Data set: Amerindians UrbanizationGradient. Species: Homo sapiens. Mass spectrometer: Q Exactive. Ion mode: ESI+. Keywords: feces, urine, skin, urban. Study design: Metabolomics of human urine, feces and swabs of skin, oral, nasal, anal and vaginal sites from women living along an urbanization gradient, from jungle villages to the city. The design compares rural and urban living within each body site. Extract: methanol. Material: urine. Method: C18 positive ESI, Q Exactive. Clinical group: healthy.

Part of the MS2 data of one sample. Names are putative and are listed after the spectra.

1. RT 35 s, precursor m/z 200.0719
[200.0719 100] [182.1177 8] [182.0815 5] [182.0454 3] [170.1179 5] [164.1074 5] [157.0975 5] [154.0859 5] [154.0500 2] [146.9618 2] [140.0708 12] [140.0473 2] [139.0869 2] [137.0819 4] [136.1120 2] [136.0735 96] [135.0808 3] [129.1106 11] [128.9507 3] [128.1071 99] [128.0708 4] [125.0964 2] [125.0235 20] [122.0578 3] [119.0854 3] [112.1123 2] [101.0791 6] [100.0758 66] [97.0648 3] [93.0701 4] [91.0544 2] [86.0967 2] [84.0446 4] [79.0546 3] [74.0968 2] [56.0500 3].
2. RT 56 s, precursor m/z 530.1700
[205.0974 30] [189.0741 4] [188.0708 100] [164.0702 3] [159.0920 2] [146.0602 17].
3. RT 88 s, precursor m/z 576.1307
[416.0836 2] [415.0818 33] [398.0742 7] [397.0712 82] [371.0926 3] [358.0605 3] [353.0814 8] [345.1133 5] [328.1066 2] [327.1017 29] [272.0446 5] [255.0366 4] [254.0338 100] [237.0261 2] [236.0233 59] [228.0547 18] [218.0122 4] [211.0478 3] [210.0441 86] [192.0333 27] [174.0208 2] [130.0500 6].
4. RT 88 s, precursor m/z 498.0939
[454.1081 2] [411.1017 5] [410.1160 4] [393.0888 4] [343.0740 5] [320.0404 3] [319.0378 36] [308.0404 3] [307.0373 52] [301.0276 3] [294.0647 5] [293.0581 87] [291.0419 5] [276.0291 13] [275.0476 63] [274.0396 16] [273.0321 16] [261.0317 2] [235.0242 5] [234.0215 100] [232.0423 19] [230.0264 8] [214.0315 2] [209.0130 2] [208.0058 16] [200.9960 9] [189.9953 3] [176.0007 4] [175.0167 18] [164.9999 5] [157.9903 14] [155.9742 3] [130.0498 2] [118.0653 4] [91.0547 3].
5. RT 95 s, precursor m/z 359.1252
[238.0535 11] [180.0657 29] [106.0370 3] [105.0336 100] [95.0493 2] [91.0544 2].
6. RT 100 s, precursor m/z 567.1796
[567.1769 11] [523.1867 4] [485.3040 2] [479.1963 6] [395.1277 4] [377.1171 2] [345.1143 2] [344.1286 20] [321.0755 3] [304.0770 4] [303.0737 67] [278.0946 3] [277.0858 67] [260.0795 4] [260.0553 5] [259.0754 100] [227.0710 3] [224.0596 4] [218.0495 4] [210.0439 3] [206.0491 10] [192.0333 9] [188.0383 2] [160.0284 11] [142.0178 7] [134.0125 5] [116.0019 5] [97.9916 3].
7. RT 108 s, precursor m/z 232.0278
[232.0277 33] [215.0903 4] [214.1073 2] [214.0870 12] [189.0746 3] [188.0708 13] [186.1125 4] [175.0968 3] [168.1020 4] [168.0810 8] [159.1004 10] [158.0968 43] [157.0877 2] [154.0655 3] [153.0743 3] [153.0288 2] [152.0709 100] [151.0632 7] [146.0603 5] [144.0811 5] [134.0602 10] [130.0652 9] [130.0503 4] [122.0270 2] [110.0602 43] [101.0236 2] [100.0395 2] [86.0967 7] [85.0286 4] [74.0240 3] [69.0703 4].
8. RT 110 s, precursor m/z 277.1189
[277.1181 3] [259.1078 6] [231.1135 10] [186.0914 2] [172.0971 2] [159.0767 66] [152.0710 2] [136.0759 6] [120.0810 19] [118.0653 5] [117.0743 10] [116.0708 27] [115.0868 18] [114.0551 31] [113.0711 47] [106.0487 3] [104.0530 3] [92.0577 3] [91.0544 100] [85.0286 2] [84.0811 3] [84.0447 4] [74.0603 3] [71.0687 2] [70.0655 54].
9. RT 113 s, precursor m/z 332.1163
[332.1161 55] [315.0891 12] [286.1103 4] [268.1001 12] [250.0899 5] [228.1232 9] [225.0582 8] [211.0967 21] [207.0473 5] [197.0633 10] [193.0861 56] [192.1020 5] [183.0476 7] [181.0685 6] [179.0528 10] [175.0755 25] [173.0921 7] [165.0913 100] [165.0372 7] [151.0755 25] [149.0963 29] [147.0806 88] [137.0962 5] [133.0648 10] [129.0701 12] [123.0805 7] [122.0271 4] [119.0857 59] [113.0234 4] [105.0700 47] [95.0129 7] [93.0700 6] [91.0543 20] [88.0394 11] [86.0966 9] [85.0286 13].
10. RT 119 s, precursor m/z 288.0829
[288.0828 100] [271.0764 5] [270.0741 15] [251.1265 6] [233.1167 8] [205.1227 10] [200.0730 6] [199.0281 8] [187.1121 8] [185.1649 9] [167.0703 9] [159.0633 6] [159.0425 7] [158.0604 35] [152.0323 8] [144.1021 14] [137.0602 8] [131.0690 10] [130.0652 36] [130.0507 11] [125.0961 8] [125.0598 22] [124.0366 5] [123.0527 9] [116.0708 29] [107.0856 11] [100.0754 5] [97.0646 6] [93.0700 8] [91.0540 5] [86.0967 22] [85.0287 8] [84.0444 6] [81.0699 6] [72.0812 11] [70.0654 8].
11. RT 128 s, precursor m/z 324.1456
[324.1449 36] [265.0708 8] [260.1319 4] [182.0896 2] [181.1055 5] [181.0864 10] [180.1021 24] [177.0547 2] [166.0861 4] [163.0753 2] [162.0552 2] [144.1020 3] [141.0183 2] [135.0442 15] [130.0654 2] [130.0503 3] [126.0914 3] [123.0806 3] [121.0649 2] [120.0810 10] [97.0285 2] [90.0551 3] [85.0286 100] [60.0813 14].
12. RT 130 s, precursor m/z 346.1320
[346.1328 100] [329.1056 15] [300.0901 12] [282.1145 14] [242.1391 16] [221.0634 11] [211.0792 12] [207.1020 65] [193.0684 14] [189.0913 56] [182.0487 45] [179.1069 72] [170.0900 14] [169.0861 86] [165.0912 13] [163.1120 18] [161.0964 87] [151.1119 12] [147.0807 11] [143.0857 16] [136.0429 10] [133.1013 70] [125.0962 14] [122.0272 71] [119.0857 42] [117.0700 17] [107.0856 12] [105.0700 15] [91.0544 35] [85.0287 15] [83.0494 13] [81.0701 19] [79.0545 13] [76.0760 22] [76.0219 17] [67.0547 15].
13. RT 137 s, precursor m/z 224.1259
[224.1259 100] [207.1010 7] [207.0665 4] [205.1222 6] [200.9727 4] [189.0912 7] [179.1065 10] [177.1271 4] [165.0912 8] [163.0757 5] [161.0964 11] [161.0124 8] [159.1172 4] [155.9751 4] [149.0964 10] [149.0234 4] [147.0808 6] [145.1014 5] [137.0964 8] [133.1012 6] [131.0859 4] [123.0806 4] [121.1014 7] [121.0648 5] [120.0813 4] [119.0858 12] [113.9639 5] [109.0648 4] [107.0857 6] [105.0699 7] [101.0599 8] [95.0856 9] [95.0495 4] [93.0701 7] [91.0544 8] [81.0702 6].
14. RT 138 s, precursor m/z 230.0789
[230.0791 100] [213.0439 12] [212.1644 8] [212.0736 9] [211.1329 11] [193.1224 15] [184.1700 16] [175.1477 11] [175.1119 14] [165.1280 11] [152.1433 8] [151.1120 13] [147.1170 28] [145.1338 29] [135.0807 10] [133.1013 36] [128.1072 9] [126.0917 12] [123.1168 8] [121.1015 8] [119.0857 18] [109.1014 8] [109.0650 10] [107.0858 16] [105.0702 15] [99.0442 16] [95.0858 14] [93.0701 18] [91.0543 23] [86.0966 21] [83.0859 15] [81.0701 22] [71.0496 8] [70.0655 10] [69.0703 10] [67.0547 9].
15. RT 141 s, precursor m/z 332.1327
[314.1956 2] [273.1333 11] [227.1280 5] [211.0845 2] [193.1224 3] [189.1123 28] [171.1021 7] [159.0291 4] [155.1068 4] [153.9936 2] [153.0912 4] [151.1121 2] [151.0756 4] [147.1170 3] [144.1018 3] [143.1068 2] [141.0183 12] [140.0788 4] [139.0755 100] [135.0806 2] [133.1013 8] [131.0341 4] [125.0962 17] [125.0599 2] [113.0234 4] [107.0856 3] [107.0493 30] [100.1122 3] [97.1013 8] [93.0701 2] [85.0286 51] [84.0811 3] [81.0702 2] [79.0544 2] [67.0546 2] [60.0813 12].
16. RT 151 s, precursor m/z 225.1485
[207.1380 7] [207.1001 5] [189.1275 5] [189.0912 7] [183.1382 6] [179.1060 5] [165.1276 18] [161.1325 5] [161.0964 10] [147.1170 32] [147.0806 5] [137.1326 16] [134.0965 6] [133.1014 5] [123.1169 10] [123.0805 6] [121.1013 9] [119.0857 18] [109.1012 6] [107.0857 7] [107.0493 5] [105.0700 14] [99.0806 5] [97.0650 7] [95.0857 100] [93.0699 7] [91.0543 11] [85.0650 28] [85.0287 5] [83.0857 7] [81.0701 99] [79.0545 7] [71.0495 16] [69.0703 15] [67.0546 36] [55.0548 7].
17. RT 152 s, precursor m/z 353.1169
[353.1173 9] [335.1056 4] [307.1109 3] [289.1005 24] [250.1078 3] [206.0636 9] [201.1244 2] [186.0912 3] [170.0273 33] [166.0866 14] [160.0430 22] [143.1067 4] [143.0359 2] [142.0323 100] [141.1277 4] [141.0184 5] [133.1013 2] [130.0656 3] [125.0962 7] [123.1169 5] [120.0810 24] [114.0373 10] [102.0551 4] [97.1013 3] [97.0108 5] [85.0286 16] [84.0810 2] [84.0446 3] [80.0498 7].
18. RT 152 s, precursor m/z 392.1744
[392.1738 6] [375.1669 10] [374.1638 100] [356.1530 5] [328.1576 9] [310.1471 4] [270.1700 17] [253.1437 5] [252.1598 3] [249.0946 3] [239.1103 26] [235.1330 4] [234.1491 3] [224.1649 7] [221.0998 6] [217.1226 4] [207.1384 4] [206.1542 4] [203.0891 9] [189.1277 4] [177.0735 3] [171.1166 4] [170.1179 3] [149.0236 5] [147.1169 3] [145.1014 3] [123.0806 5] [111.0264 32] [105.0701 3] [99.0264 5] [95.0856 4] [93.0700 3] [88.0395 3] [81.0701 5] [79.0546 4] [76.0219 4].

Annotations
1 (200.0719): Ion C7H15NNaO2S+, likely [M+Na]+ of C7H15NO2S; structure open. This ion alone may not settle the call.
Peak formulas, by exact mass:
  93.0701 C7H9+
  100.0758 C5H10NO+ (loss of C2H5NaOS)
  128.1071 C7H14NO+ (loss of HNaOS)
  136.0735 C6H11NNaO+ (loss of CH4OS)
  200.0719 C7H15NNaO2S+ precursor
2 (530.1700): No annotation.
3 (576.1307): Unknown.
4 (498.0939): Unknown.
5 (359.1252): Composition C18H19N2O6+; not identified further. Class: Benzene and substituted derivatives.
Peak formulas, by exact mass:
  105.0336 C7H5O+
  180.0657 C9H10NO3+
Chance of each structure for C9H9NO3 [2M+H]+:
  Hippuric acid, O=C(O)CNC(=O)c1ccccc1: 0.30
  none of these: 0.70
6 (567.1796): Unknown.
7 (232.0278): Ion C8H10NO5S+, likely [M+H]+ of C8H9NO5S; structure open.
Peak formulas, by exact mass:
  85.0286 C4H5O2+
  110.0602 C6H8NO+
  130.0503 C5H8NO3+
  134.0602 C8H8NO+ (loss of H2O4S)
  152.0709 C8H10NO2+ (loss of SO3)
  232.0277 C8H10NO5S+ precursor
Chance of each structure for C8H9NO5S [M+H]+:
  Paracetamol sulfate, CC(=O)Nc1ccc(OS(=O)(=O)O)cc1: 0.28
  CC(=O)c1cc(N)ccc1OS(=O)(=O)O (in silico): 0.05
  none of these: 0.67
8 (277.1189): Composition C14H17N2O4+; not identified further. Class: Carboxylic acids and derivatives.
Peak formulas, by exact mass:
  70.0655 C4H8N+
  84.0447 C4H6NO+
  91.0544 C7H7+
  113.0711 C5H9N2O+
  114.0551 C5H8NO2+
  115.0868 C5H11N2O+
  116.0708 C5H10NO2+
  118.0653 C8H8N+
  120.0810 C8H10N+
  136.0759 C8H10NO+
  159.0767 C6H11N2O3+
  231.1135 C13H15N2O2+ (loss of CH2O2)
  259.1078 C14H15N2O3+ (loss of H2O)
  277.1181 C14H17N2O4+ precursor
9 (332.1163): Ion C14H22NO6S+, likely [M+H]+ of C14H21NO6S; structure open. Class: Carboxylic acids and derivatives.
Peak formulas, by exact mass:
  85.0286 C4H5O2+
  86.0966 C5H12N+
  88.0394 C3H6NO2+
  91.0543 C7H7+
  93.0700 C7H9+
  95.0129 C5H3O2+
  105.0700 C8H9+
  113.0234 C5H5O3+
  119.0857 C9H11+
  122.0271 C3H8NO2S+
  123.0805 C8H11O+
  129.0701 C10H9+
  133.0648 C9H9O+
  137.0962 C9H13O+
  147.0806 C10H11O+
  149.0963 C10H13O+
  151.0755 C9H11O2+
  165.0372 C9H9OS+
  165.0913 C10H13O2+
  175.0755 C11H11O2+
  179.0528 C10H11OS+
  181.0685 C10H13OS+
  183.0476 C9H11O2S+
  192.1020 C11H14NO2+
  193.0861 C11H13O3+
  197.0633 C10H13O2S+
  207.0473 C11H11O2S+
  211.0967 C11H15O4+
  225.0582 C11H13O3S+
  228.1232 C11H18NO4+
  250.0899 C13H16NO2S+ (loss of CH6O4)
  268.1001 C13H18NO3S+ (loss of CH2O2 + H2O)
  286.1103 C13H20NO4S+ (loss of CH2O2)
  315.0891 C14H19O6S+ (loss of NH3)
  332.1161 C14H22NO6S+ precursor
10 (288.0829): Level 4: C10H13N3O7 | [M+H]+.
Peak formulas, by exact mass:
  70.0654 C4H8N+
  72.0812 C4H10N+
  81.0699 C6H9+
  84.0444 C4H6NO+
  85.0287 C4H5O2+
  91.0540 C7H7+
  93.0700 C7H9+
  97.0646 C6H9O+
  100.0754 C5H10NO+
  107.0856 C8H11+
  116.0708 C5H10NO2+
  125.0598 C7H9O2+
  125.0961 C8H13O+
  130.0507 C5H8NO3+
  130.0652 C9H8N+
  137.0602 C8H9O2+
  144.1021 C7H14NO2+
  159.0425 C8H5N3O+•
  167.0703 C9H11O3+
  288.0828 C10H14N3O7+ precursor
11 (324.1456): Composition C16H22NO6+; not identified further.
Peak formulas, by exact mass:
  60.0813 C3H10N+
  85.0286 C4H5O2+
  120.0810 C8H10N+
  135.0442 C8H7O2+
  180.1021 C10H14NO2+
  181.0864 C10H13O3+
  265.0708 C13H13O6+ (loss of C3H9N)
  324.1449 C16H22NO6+ precursor
12 (346.1320): Ion C15H24NO6S+, likely [M+H]+ of C15H23NO6S; structure open.
Peak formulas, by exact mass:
  67.0547 C5H7+
  76.0219 C2H6NS+
  76.0760 C3H10NO+
  79.0545 C6H7+
  81.0701 C6H9+
  83.0494 C5H7O+
  85.0287 C4H5O2+
  91.0544 C7H7+
  105.0700 C8H9+
  107.0856 C8H11+
  117.0700 C9H9+
  119.0857 C9H11+
  122.0272 C3H8NO2S+
  125.0962 C8H13O+
  133.1013 C10H13+
  136.0429 C4H10NO2S+
  143.0857 C11H11+
  147.0807 C10H11O+
  151.1119 C10H15O+
  161.0964 C11H13O+
  163.1120 C11H15O+
  165.0912 C10H13O2+
  169.0861 C9H13O3+
  179.1069 C11H15O2+
  182.0487 C5H12NO4S+
  189.0913 C12H13O2+
  193.0684 C11H13OS+
  207.1020 C12H15O3+
  211.0792 C11H15O2S+
  221.0634 C12H13O2S+
  242.1391 C12H20NO4+
  300.0901 C13H18NO5S+ (loss of C2H6O)
  329.1056 C15H21O6S+ (loss of NH3)
  346.1328 C15H24NO6S+ precursor
13 (224.1259): Composition C10H19NNaO3+; not identified further. This ion alone may not settle the call.
Peak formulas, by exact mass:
  81.0702 C6H9+
  91.0544 C7H7+
  93.0701 C7H9+
  95.0495 C6H7O+
  95.0856 C7H11+
  101.0599 C5H9O2+
  105.0699 C8H9+
  107.0857 C8H11+
  109.0648 C7H9O+
  119.0858 C9H11+
  120.0813 C8H10N+
  121.0648 C8H9O+
  121.1014 C9H13+
  123.0806 C8H11O+
  131.0859 C10H11+ (loss of H8NNaO3)
  133.1012 C10H13+ (loss of H6NNaO3)
  137.0964 C9H13O+ (loss of CH6NNaO2)
  147.0808 C10H11O+ (loss of H8NNaO2)
  149.0964 C10H13O+ (loss of H6NNaO2)
  165.0912 C10H13O2+ (loss of H6NNaO)
  224.1259 C10H19NNaO3+ precursor
14 (230.0789): Ion C11H13NNaO3+, likely [M+Na]+ of C11H13NO3; structure open. This ion alone may not settle the call.
Peak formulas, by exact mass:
  67.0547 C5H7+
  69.0703 C5H9+
  70.0655 C4H8N+
  71.0496 C4H7O+
  81.0701 C6H9+
  83.0859 C6H11+
  91.0543 C7H7+
  93.0701 C7H9+
  95.0858 C7H11+
  99.0442 C5H7O2+
  105.0702 C8H9+
  107.0858 C8H11+
  109.0650 C7H9O+
  109.1014 C8H13+
  119.0857 C9H11+
  121.1015 C9H13+
  126.0917 C7H12NO+
  133.1013 C10H13+ (loss of CNNaO3)
  135.0807 C9H11O+ (loss of C2H2NNaO2)
  230.0791 C11H13NNaO3+ precursor
15 (332.1327): Ion C14H22NO8+, likely [M+NH4]+ of C14H18O8; structure open. Class: Organooxygen compounds.
Peak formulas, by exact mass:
  85.0286 C4H5O2+
  97.1013 C7H13+
  107.0493 C7H7O+
  125.0962 C8H13O+
  131.0341 C5H7O4+
  133.1013 C10H13+
  139.0755 C8H11O2+
  141.0183 C6H5O4+
  151.0756 C9H11O2+
  159.0291 C6H7O5+
  171.1021 C9H15O3+
  189.1123 C9H17O4+
  227.1280 C12H19O4+
  273.1333 C13H21O6+ (loss of CHNO2)
16 (225.1485): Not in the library, but it fragments like Jasmonic acid (CCC=CCC1C(=O)CCC1CC(=O)O) offset by +14.0157 = +CH2. 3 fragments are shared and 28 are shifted. So [M+H]+ of C13H20O3. The link is tentative.
Peak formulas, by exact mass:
  55.0548 C4H7+
  67.0546 C5H7+
  69.0703 C5H9+
  71.0495 C4H7O+
  79.0545 C6H7+
  81.0701 C6H9+
  83.0857 C6H11+
  85.0650 C5H9O+
  91.0543 C7H7+
  93.0699 C7H9+
  95.0857 C7H11+
  97.0650 C6H9O+
  99.0806 C6H11O+
  105.0700 C8H9+
  107.0493 C7H7O+
  107.0857 C8H11+
  109.1012 C8H13+
  119.0857 C9H11+
  121.1013 C9H13+
  123.0805 C8H11O+
  123.1169 C9H15+
  133.1014 C10H13+ (loss of C3H8O3)
  137.1326 C10H17+ (loss of C3H4O3)
  147.1170 C11H15+ (loss of C2H6O3)
  161.1325 C12H17+ (loss of CH2O2 + H2O)
  165.1276 C11H17O+ (loss of C2H4O2)
17 (353.1169): Composition C16H21N2O5S+; not identified further. Class: Carboxylic acids and derivatives.
Peak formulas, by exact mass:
  80.0498 C5H6N+
  85.0286 C4H5O2+
  97.0108 C5H5S+
  114.0373 C5H8NS+
  120.0810 C8H10N+
  123.1169 C9H15+
  125.0962 C8H13O+
  141.0184 C6H5O4+
  141.1277 C9H17O+
  142.0323 C6H8NOS+
  143.1067 C8H15O2+
  160.0430 C6H10NO2S+
  166.0866 C9H12NO2+
  170.0273 C7H8NO2S+
  206.0636 C11H12NOS+
  289.1005 C15H17N2O2S+ (loss of CH2O2 + H2O)
  353.1173 C16H21N2O5S+ precursor
Chance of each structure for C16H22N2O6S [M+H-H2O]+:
  O=C(O)CCC(O)NC(CS)C(=O)NC(Cc1ccccc1)C(=O)O (in silico): 0.13
  none of these: 0.87
18 (392.1744): Composition C17H30NO7S+; not identified further. This ion alone may not settle the call.
Peak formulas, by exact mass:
  79.0546 C6H7+
  81.0701 C6H9+
  99.0264 C5H7S+
  111.0264 C6H7S+
  123.0806 C8H11O+
  149.0236 C8H5O3+
  203.0891 C13H15S+
  224.1649 C13H22NO2+
  235.1330 C14H19O3+
  239.1103 C13H19O2S+
  253.1437 C14H21O4+
  270.1700 C14H24NO4+
  328.1576 C16H26NO4S+ (loss of CH2O2 + H2O)
  356.1530 C17H26NO5S+ (loss of 2 H2O)
  374.1638 C17H28NO6S+ (loss of H2O)
  392.1738 C17H30NO7S+ precursor
